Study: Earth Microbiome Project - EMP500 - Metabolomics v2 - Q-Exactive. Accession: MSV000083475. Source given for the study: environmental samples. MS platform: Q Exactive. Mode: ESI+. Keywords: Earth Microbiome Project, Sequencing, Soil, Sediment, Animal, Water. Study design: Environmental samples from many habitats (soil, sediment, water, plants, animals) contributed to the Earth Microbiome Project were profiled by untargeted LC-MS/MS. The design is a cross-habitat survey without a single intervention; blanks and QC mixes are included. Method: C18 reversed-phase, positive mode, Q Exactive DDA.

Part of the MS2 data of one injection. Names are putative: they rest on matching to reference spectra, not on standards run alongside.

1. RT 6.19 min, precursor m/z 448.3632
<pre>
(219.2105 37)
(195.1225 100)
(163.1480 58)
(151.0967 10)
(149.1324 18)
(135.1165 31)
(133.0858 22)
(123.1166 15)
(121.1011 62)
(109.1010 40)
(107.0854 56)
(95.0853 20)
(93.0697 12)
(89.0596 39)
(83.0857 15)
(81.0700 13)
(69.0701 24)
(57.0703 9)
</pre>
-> C24H50NO6+; most likely C24H46O6 as [M+NH4]+. No structure assigned. Estimated probability 0.97.
Annotated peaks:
57.0703: C4H9+
69.0701: C5H9+
81.0700: C6H9+
83.0857: C6H11+
93.0697: C7H9+
95.0853: C7H11+
107.0854: C8H11+
109.1010: C8H13+
121.1011: C9H13+
123.1166: C9H15+
135.1165: C10H15+
149.1324: C11H17+
151.0967: C6H15O4+
163.1480: C12H19+
195.1225: C8H19O5+
219.2105: C16H27+

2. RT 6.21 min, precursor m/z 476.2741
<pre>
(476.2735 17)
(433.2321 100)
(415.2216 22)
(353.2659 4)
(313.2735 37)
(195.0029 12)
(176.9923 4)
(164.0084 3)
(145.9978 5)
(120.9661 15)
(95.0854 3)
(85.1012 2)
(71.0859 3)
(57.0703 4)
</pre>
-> Lipid LPE 16:0 (C21H44NO7P, [M+Na]+), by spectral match. Branching and the place of the chain on the backbone are not determined.
Annotated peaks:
57.0703: C4H9+
71.0859: C5H11+
85.1012: C6H13+
95.0854: C7H11+
145.9978: C2H6NNaO3P+
164.0084: C2H8NNaO4P+
176.9923: C3H7NaO5P+
195.0029: C3H9NaO6P+
313.2735: C19H37O3+
353.2659: C19H38NaO4+
415.2216: C19H37NaO6P+ (C2H7NO lost)
433.2321: C19H39NaO7P+ (C2H5N lost)
476.2735: C21H44NNaO7P+ precursor

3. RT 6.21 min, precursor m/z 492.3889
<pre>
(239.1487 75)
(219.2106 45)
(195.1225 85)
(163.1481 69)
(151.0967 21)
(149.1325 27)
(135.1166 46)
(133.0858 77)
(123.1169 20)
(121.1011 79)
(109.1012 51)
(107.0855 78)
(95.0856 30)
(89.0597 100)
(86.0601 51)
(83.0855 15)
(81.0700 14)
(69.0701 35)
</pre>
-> The ion is C26H54NO7+. Estimated probability 0.93.
Annotated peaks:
69.0701: C5H9+
81.0700: C6H9+
83.0855: C6H11+
95.0856: C7H11+
107.0855: C8H11+
109.1012: C8H13+
121.1011: C9H13+
123.1169: C9H15+
135.1166: C10H15+
149.1325: C11H17+
151.0967: C6H15O4+
163.1481: C12H19+
195.1225: C8H19O5+
219.2106: C16H27+
239.1487: C10H23O6+

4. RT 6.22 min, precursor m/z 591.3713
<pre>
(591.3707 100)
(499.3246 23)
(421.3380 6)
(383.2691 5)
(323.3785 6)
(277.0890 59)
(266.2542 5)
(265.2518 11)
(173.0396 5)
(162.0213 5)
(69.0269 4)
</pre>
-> Unknown.

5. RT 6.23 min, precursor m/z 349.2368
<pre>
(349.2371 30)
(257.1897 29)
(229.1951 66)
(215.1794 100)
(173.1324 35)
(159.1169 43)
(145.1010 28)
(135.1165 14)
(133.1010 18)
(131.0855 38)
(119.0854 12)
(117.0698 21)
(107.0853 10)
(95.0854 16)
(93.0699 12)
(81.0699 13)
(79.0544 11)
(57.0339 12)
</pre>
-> The ion is C21H33O4+. Estimated probability 1.00.
Annotated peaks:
57.0339: C3H5O+
79.0544: C6H7+
81.0699: C6H9+
93.0699: C7H9+
95.0854: C7H11+
107.0853: C8H11+
117.0698: C9H9+
119.0854: C9H11+
131.0855: C10H11+
133.1010: C10H13+
135.1165: C10H15+
145.1010: C11H13+
159.1169: C12H15+
173.1324: C13H17+
215.1794: C16H23+
229.1951: C17H25+
257.1897: C18H25O+ (C3H8O3 lost)
349.2371: C21H33O4+ precursor

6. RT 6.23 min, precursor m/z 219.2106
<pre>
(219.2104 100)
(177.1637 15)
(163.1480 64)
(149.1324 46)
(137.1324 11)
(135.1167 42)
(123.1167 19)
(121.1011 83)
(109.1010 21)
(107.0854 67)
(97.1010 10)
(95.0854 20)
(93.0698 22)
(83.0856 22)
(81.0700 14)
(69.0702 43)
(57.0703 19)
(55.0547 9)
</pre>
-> The ion is C16H27+. Estimated probability 1.00.
Annotated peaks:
55.0547: C4H7+
57.0703: C4H9+
69.0702: C5H9+
81.0700: C6H9+
83.0856: C6H11+
93.0698: C7H9+
95.0854: C7H11+
97.1010: C7H13+
107.0854: C8H11+
109.1010: C8H13+
121.1011: C9H13+ (C7H14 lost)
123.1167: C9H15+ (C7H12 lost)
135.1167: C10H15+ (C6H12 lost)
137.1324: C10H17+ (C6H10 lost)
149.1324: C11H17+ (C5H10 lost)
163.1480: C12H19+ (C4H8 lost)
177.1637: C13H21+ (C3H6 lost)
219.2104: C16H27+ precursor

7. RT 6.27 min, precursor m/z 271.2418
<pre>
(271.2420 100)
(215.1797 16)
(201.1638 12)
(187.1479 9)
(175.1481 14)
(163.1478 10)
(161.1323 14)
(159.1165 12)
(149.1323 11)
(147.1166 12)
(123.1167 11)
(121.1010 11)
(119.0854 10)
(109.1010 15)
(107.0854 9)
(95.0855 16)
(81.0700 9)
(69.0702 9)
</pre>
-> The ion is C20H31+. Estimated probability 1.00.
Annotated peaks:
69.0702: C5H9+
81.0700: C6H9+
95.0855: C7H11+
107.0854: C8H11+
109.1010: C8H13+
119.0854: C9H11+
121.1010: C9H13+
123.1167: C9H15+
147.1166: C11H15+
149.1323: C11H17+
159.1165: C12H15+
161.1323: C12H17+
163.1478: C12H19+
175.1481: C13H19+ (C7H12 lost)
187.1479: C14H19+ (C6H12 lost)
201.1638: C15H21+ (C5H10 lost)
215.1797: C16H23+ (C4H8 lost)
271.2420: C20H31+ precursor

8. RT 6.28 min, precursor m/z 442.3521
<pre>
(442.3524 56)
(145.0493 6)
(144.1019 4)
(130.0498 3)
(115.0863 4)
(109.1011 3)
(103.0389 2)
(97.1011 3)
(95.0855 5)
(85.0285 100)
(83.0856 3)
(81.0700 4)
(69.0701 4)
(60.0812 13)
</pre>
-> Level 3: CAR 18:1;O | C25H47NO5 | [M+H]+. Only the carbons, unsaturation and extra oxygens of the chain are known.
Annotated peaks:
60.0812: C3H10N+
81.0700: C6H9+
85.0285: C4H5O2+
95.0855: C7H11+
144.1019: C7H14NO2+
145.0493: C6H9O4+
442.3524: C25H48NO5+ precursor

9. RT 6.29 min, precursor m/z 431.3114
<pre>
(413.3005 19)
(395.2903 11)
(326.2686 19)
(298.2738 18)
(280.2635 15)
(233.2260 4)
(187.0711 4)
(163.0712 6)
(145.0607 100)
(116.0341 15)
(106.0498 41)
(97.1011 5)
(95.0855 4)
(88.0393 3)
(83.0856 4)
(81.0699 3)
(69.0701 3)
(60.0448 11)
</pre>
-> C22H43N2O6+; most likely C22H42N2O6 as [M+H]+. No structure assigned. Estimated probability 0.99.
Annotated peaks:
60.0448: C2H6NO+
83.0856: C6H11+
97.1011: C7H13+
106.0498: C3H8NO3+
116.0341: C4H6NO3+
145.0607: C5H9N2O3+
163.0712: C5H11N2O4+
187.0711: C7H11N2O4+
233.2260: C17H29+
280.2635: C18H34NO+
298.2738: C18H36NO2+
326.2686: C19H36NO3+
395.2903: C22H39N2O4+ (2 H2O lost)
413.3005: C22H41N2O5+ (H2O lost)
Structure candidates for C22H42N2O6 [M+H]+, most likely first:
N-3-hydroxy-13-methyl-hexadecanoyl glycyl-serine, CC(C)CCCCCCCCCCCC(O)CC(=O)NCC(=O)NC(CO)C(=O)O, p=30%
CCCCCCCCCCCCCCC(O)CC(=O)NCC(=O)NC(CO)C(=O)O (in silico), p=3%
CCCC(C)CCCCCCCCCC(O)CC(=O)NCC(=O)NC(CO)C(=O)O, p=3%
other, p=64%

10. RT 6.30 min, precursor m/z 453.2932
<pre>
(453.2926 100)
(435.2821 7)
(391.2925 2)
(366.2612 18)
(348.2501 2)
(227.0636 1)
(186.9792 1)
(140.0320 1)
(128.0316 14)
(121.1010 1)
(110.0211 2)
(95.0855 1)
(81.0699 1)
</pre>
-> C22H42N2NaO6+; most likely C22H42N2O6 as [M+Na]+. No structure assigned. Class: Carboxylic acids and derivatives. Estimated probability 1.00.
Annotated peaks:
81.0699: C6H9+
110.0211: C3H5NNaO2+
121.1010: C9H13+
128.0316: C3H7NNaO3+
140.0320: C4H7NNaO3+
227.0636: C7H12N2NaO5+
348.2501: C19H35NNaO3+
366.2612: C19H37NNaO4+ (C3H5NO2 lost)
391.2925: C21H40N2NaO3+ (CH2O3 lost)
435.2821: C22H40N2NaO5+ (H2O lost)
453.2926: C22H42N2NaO6+ precursor
Structure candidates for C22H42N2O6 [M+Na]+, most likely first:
N-3-hydroxy-13-methyl-hexadecanoyl glycyl-serine, CC(C)CCCCCCCCCCCC(O)CC(=O)NCC(=O)NC(CO)C(=O)O, p=44%
CCCCCCCCCCCCCCC(O)CC(=O)NCC(=O)NC(CO)C(=O)O (in silico), p=5%
other, p=51%

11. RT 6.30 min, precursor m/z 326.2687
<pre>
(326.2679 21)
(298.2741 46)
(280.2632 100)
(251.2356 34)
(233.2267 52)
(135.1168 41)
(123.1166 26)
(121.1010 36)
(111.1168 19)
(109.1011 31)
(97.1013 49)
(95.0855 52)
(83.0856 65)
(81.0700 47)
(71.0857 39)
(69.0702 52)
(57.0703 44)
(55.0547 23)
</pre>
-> The ion is C19H36NO3+. Estimated probability 1.00.
Annotated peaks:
55.0547: C4H7+
57.0703: C4H9+
69.0702: C5H9+
71.0857: C5H11+
81.0700: C6H9+
83.0856: C6H11+
95.0855: C7H11+
97.1013: C7H13+
109.1011: C8H13+
111.1168: C8H15+
121.1010: C9H13+
123.1166: C9H15+
135.1168: C10H15+
233.2267: C17H29+ (C2H7NO3 lost)
280.2632: C18H34NO+ (CH2O2 lost)
298.2741: C18H36NO2+ (CO lost)
326.2679: C19H36NO3+ precursor

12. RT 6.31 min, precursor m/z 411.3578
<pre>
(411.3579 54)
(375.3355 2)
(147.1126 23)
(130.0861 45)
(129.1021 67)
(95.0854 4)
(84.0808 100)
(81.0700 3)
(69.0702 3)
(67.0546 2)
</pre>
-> C24H47N2O3+; most likely C24H46N2O3 as [M+H]+. No structure assigned. Class: Carboxylic acids and derivatives. Estimated probability 1.00.
Annotated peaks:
84.0808: C5H10N+
129.1021: C6H13N2O+
130.0861: C6H12NO2+
147.1126: C6H15N2O2+
411.3579: C24H47N2O3+ precursor
